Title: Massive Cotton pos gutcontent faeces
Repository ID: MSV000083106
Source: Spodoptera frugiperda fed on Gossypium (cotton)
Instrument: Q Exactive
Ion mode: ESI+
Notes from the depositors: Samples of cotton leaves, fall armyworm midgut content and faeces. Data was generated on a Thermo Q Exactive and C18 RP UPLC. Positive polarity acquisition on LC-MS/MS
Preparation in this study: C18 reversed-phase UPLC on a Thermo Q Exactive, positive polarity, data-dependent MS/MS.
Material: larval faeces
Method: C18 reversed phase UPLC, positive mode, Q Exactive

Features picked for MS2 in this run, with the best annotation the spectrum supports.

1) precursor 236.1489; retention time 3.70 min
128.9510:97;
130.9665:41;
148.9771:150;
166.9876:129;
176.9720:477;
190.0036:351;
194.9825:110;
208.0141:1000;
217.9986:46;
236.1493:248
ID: Unassigned.

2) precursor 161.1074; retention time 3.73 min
107.0608:36 (C6H7N2+);
118.0653:23 (C8H8N+);
130.0654:382 (C9H8N+);
132.0809:24 (C9H10N+);
133.0346:13;
138.0343:37;
143.0488:16;
144.0809:200 (C10H10N+);
161.1075:1000 (C10H13N2+ (precursor))
ID: Likely formula C10H12N2 ([M+H]+, ion C10H13N2+).
Structure candidates for C10H12N2 [M+H]+, most likely first: CNCc1c[nH]c2ccccc12 0.20; Anatabine, C1=CCC(c2cccnc2)NC1 0.07; 3-(1-methyl-2,3-dihydropyrrol-5-yl)pyridine, CN1CCC=C1c1cccnc1 0.05; not listed 0.68

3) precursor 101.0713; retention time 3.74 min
55.0550:96;
59.0611:327 (C2H7N2+);
60.0451:1000 (C2H6NO+);
83.0608:51 (C4H7N2+);
101.0715:70 (C4H9N2O+ (precursor))
ID: Composition C4H9N2O+; not identified further.

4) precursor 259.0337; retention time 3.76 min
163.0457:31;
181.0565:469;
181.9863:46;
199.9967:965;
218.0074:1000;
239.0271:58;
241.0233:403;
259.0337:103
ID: No annotation.

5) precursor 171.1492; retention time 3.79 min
55.0550:20 (C4H7+);
69.0706:34 (C5H9+);
71.0498:23 (C4H7O+);
72.0451:239 (C3H6NO+);
83.0862:63 (C6H11+);
89.0715:411 (C3H9N2O+);
102.0225:34;
103.9397:22;
107.0863:20 (C8H11+);
113.1077:36 (C6H13N2+);
120.0326:46;
126.9557:49;
129.9791:90;
130.0172:99;
135.1171:27;
147.9898:28;
148.0275:191;
153.0916:25;
166.0382:28;
171.1493:1000 (C9H19N2O+ (precursor))
ID: Likely formula C9H18N2O ([M+H]+, ion C9H19N2O+).
Structure candidates for C9H18N2O [M+H]+, most likely first: 3-Cyclohexyl-1,1-dimethylurea, CN(C)C(=O)NC1CCCCC1 0.15; not listed 0.85

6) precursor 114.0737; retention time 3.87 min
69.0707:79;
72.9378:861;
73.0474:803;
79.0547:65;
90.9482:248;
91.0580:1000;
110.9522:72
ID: Not annotated.

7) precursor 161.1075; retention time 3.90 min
72.9378:11;
80.0500:10;
107.0611:19 (C6H7N2+);
113.9641:13;
114.9642:21;
114.9680:15;
118.0653:12 (C8H8N+);
120.0238:19;
130.0654:300 (C9H8N+);
131.9745:10;
132.0810:26 (C9H10N+);
132.9777:14;
133.0348:16;
138.0050:9;
138.0343:116;
142.9320:13;
143.0486:13;
144.0811:87 (C10H10N+);
161.1075:1000 (C10H13N2+ (precursor))
ID: Likely formula C10H12N2 ([M+H]+, ion C10H13N2+).
Structure candidates for C10H12N2 [M+H]+, most likely first: CNCc1c[nH]c2ccccc12 0.20; Anatabine, C1=CCC(c2cccnc2)NC1 0.07; 3-(1-methyl-2,3-dihydropyrrol-5-yl)pyridine, CN1CCC=C1c1cccnc1 0.05; not listed 0.68

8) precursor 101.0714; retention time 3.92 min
55.0550:148;
59.0611:564 (C2H7N2+);
60.0451:1000 (C2H6NO+);
60.9585:58;
83.0497:94;
83.0610:119 (C4H7N2+);
96.9240:50;
101.0715:136 (C4H9N2O+ (precursor))
ID: Composition C4H9N2O+; not identified further.
